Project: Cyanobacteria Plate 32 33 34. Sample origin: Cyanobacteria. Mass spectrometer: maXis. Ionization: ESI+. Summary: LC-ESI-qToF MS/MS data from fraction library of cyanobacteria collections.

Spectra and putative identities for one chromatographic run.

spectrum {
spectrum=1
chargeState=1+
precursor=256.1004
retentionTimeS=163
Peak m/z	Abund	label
152.0524	40
153.0587	10
154.0674	9	C8H12NS+ (loss of C4H6O3)
182.0624	6	C9H12NOS+ (loss of C3H6O2)
190.0682	7	C11H12NS+ (loss of CH6O3)
220.0791	36	C12H14NOS+ (loss of 2 H2O)
221.0821	6
238.0900	100	C12H16NO2S+ (loss of H2O)
239.0921	13
256.0999	26	C12H18NO3S+ precursor
}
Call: The ion is C12H18NO3S+.

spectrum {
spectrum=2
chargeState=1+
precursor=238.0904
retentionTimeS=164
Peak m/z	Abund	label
152.0527	54
153.0585	14
154.0670	11
178.0677	6	C10H12NS+ (loss of C2H4O2)
182.0627	9	C9H12NOS+ (loss of C3H4O)
190.0663	6
194.0635	7	C10H12NOS+ (loss of C2H4O)
220.0788	55	C12H14NOS+ (loss of H2O)
221.0820	12
238.0896	100	C12H16NO2S+ precursor
}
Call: The ion is C12H16NO2S+.

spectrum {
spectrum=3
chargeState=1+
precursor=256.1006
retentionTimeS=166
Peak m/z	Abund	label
152.0530	42
153.0590	10
154.0678	10	C8H12NS+ (loss of C4H6O3)
182.0625	8	C9H12NOS+ (loss of C3H6O2)
190.0676	7	C11H12NS+ (loss of CH6O3)
194.0633	5	C10H12NOS+ (loss of C2H6O2)
220.0792	55	C12H14NOS+ (loss of 2 H2O)
238.0908	100	C12H16NO2S+ (loss of H2O)
239.0920	12
256.1000	25	C12H18NO3S+ precursor
}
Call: The ion is C12H18NO3S+.

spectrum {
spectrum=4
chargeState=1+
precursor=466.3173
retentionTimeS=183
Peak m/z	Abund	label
213.1641	14	C16H21+
319.2424	15	C24H31+ (loss of C2H13NO6)
337.2533	29	C24H33O+ (loss of C2H11NO5)
376.2306	14
390.2099	15
412.2852	100	C26H38NO3+ (loss of 3 H2O)
413.2893	36
430.2970	65	C26H40NO4+ (loss of 2 H2O)
431.2989	14
448.3050	17	C26H42NO5+ (loss of H2O)
}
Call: Formula C26H43NO6, ion [M+H]+. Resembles glycocholic acid (CC(CCC(O)=NCC(=O)O)C1CCC2C3C(O)CC4CC(O)CCC4(C)C3CC(O)C12C) but not peak for peak; possibly an isomer.

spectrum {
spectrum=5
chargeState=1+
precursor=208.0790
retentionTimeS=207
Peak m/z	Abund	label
150.0369	5	C8H8NS+ (loss of C3H6O)
151.0445	3	C8H9NS+•
160.0209	10	C9H6NS+ (loss of C2H8O)
165.1271	4
166.0675	10
174.0357	4
175.0435	3
178.0315	4	C9H8NOS+ (loss of C2H6)
193.0543	3	C10H11NOS+•
208.0792	100	C11H14NOS+ precursor
}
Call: Likely formula C11H13NOS ([M+H]+, ion C11H14NOS+).

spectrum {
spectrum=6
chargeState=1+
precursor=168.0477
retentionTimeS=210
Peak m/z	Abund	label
98.0058	3	C4H4NS+ (loss of C4H6O)
99.0127	6
124.0250	4
124.0852	6
125.0283	14	C6H7NS+•
125.9998	16	C5H4NOS+ (loss of C3H6)
127.0090	16	C5H5NOS+•
140.0521	6	C7H10NS+ (loss of CO)
153.0243	13	C7H7NOS+•
168.0480	100
}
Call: The ion is C8H10NOS+.

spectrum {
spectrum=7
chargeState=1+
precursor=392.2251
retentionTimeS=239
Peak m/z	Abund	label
152.0526	22
166.0684	14
178.0685	61	C10H12NS+
218.1002	15	C13H16NS+ (loss of C9H18O3)
342.1888	36	C21H28NOS+ (loss of CH6O2)
356.2041	32	C22H30NOS+ (loss of 2 H2O)
372.1993	16
374.2153	100	C22H32NO2S+ (loss of H2O)
375.2176	21
392.2256	49	C22H34NO3S+ precursor
}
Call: The ion is C22H34NO3S+.

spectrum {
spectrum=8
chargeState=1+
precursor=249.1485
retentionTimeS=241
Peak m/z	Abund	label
103.0543	12	C8H7+ (loss of C7H14O3)
105.0702	100	C8H9+ (loss of C7H12O3)
132.0806	26
133.1024	11
179.0704	35	C10H11O3+ (loss of C5H10)
195.1032	16
224.1441	30
231.1375	73	C15H19O2+ (loss of H2O)
233.1538	14
249.1480	65	C15H21O3+ precursor
}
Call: The ion is C15H21O3+.

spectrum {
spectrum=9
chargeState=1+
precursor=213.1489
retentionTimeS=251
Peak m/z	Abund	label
105.0699	21	C8H9+ (loss of C4H12O3)
107.0854	14	C8H11+ (loss of C4H10O3)
111.0440	55	C6H7O2+ (loss of C6H14O)
125.0592	22	C7H9O2+ (loss of C5H12O)
135.1171	20	C10H15+ (loss of C2H6O3)
145.1007	19	C11H13+ (loss of CH8O3)
153.1265	17	C10H17O+ (loss of C2H4O2)
163.1111	37	C11H15O+ (loss of CH6O2)
181.1217	100	C11H17O2+ (loss of CH4O)
195.1395	16
}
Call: Likely formula C12H20O3 ([M+H]+, ion C12H21O3+).
Structure candidates for C12H20O3 [M+H]+, most likely first: 3-hexylidene-4-methoxy-5-methyloxolan-2-one, CCCCCC=C1C(=O)OC(C)C1OC 6% | 3-hexan-2-yl-4-(methoxymethyl)-2H-furan-5-one, CCCCC(C)C1=C(COC)C(=O)OC1 4% | 5-methoxy-3,4-dimethyl-5-pentylfuran-2-one, CCCCCC1(OC)OC(=O)C(C)=C1C 4% | not listed 86%

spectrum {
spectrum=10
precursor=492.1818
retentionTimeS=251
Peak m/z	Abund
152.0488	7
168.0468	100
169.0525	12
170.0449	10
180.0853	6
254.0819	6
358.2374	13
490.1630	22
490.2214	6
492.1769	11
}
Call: Unknown.

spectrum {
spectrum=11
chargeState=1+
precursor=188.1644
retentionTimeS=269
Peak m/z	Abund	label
128.0618	3
132.1017	61	C6H14NO2+ (loss of C4H8)
133.1044	6
188.1644	100	C10H22NO2+ precursor
}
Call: Likely formula C10H21NO2 ([M+H]+, ion C10H22NO2+).

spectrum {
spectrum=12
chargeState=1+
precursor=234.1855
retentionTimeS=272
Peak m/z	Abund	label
104.0500	4	C7H6N+ (loss of C8H18O)
105.0339	31	C7H5O+ (loss of C8H19N)
105.0681	1
106.0362	2
119.0852	1	C9H11+ (loss of C6H13NO)
122.0605	6	C7H8NO+ (loss of C8H16)
149.0948	1
175.1504	1
178.1230	8	C11H16NO+ (loss of C4H8)
234.1854	100	C15H24NO+ precursor
}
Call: Likely formula C15H23NO ([M+H]+, ion C15H24NO+).
Structure candidates for C15H23NO [M+H]+, most likely first: N,N-dibutylbenzamide, CCCCN(CCCC)C(=O)c1ccccc1 51% | not listed 49%

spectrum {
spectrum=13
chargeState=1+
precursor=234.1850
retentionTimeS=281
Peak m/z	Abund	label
105.0332	38	C7H5O+ (loss of C8H19N)
105.0697	8	C8H9+ (loss of C7H15NO)
121.0999	10
122.0589	7	C7H8NO+ (loss of C8H16)
149.1317	7	C11H17+ (loss of C4H7NO)
159.1178	15	C12H15+ (loss of C3H9NO)
178.1217	7	C11H16NO+ (loss of C4H8)
215.1696	6
217.1600	18	C15H21O+ (loss of NH3)
234.1835	100	C15H24NO+ precursor
}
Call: Likely formula C15H23NO ([M+H]+, ion C15H24NO+).
Structure candidates for C15H23NO [M+H]+, most likely first: N-octylbenzamide, CCCCCCCCNC(=O)c1ccccc1 15% | not listed 85%

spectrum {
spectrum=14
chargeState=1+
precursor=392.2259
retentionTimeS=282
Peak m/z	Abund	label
105.0691	18	C8H9+
152.0527	26
153.0591	15
178.0683	22	C10H12NS+
324.1771	17	C21H26NS+ (loss of CH8O3)
342.1891	34	C21H28NOS+ (loss of CH6O2)
374.2153	100	C22H32NO2S+ (loss of H2O)
375.2202	19
390.2090	28
392.2243	76	C22H34NO3S+ precursor
}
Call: The ion is C22H34NO3S+.

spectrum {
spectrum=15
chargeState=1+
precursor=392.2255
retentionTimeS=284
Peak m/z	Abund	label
152.0510	23
178.0683	22	C10H12NS+
208.0783	17	C11H14NOS+ (loss of C11H20O2)
224.1091	14	C12H18NOS+ (loss of C10H16O2)
324.1784	21	C21H26NS+ (loss of CH8O3)
342.1872	40	C21H28NOS+ (loss of CH6O2)
374.2146	80	C22H32NO2S+ (loss of H2O)
375.2167	18
390.2090	25
392.2248	100	C22H34NO3S+ precursor
}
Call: The ion is C22H34NO3S+.

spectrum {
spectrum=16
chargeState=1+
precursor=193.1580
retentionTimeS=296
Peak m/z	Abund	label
107.0857	14	C8H11+ (loss of C5H10O)
109.0644	77	C7H9O+ (loss of C6H12)
119.0866	17
123.1161	14	C9H15+ (loss of C4H6O)
133.1014	23	C10H13+ (loss of C3H8O)
135.1155	56
137.0959	17	C9H13O+ (loss of C4H8)
149.1328	21	C11H17+ (loss of C2H4O)
175.1476	62	C13H19+ (loss of H2O)
193.1580	100	C13H21O+ precursor
}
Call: The ion is C13H21O+.
Structure candidates for C13H20O [M+H]+, most likely first: Ionone, CC(=O)C=CC1C(C)=CCCC1(C)C 39% | pseudoionone, CC(=O)C=CC=C(C)CCC=C(C)C 10% | 7-methyl-4-propan-2-yl-1,3,3a,4,5,7a-hexahydroinden-2-one, CC1=CCC(C(C)C)C2CC(=O)CC12 4% | not listed 47%

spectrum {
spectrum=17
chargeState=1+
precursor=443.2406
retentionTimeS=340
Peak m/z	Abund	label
105.0703	6	C8H9+
107.0860	11	C8H11+
152.0520	6
168.0487	21
169.0520	7
178.0711	7
208.0769	7
383.2196	49	C22H32NaO4+ (loss of C2H4O2)
384.2218	11
443.2397	100	C24H36NaO6+ precursor
}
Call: The ion is C24H36NaO6+.

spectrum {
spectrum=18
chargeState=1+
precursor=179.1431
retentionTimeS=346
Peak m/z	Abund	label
105.0687	14
106.0741	9
109.0619	9
119.0862	34	C9H11+ (loss of C3H8O)
121.1043	17
123.0785	11
133.0993	21
135.1172	10	C10H15+ (loss of C2H4O)
161.1315	82	C12H17+ (loss of H2O)
179.1436	100	C12H19O+ precursor
}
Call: The ion is C12H19O+. Possibly formed in the source.

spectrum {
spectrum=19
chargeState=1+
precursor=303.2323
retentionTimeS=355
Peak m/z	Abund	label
121.1009	26	C9H13+ (loss of C11H18O2)
145.1011	30	C11H13+ (loss of C9H18O2)
157.1007	26	C12H13+ (loss of C8H18O2)
159.1166	26	C12H15+ (loss of C8H16O2)
199.1470	29	C15H19+ (loss of C5H12O2)
201.1635	63	C15H21+ (loss of C5H10O2)
217.1577	37	C15H21O+ (loss of C5H10O)
267.2104	29	C20H27+ (loss of 2 H2O)
285.2206	77	C20H29O+ (loss of H2O)
303.2319	100	C20H31O2+ precursor
}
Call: The ion is C20H31O2+.

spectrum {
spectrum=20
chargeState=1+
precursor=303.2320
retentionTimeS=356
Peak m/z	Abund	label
105.0691	40	C8H9+ (loss of C12H22O2)
119.0849	26	C9H11+ (loss of C11H20O2)
133.1003	22	C10H13+ (loss of C10H18O2)
145.1010	46	C11H13+ (loss of C9H18O2)
159.1163	32	C12H15+ (loss of C8H16O2)
201.1628	70	C15H21+ (loss of C5H10O2)
217.1573	38	C15H21O+ (loss of C5H10O)
257.2260	23	C19H29+ (loss of CH2O2)
285.2206	56	C20H29O+ (loss of H2O)
303.2312	100	C20H31O2+ precursor
}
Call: The ion is C20H31O2+.
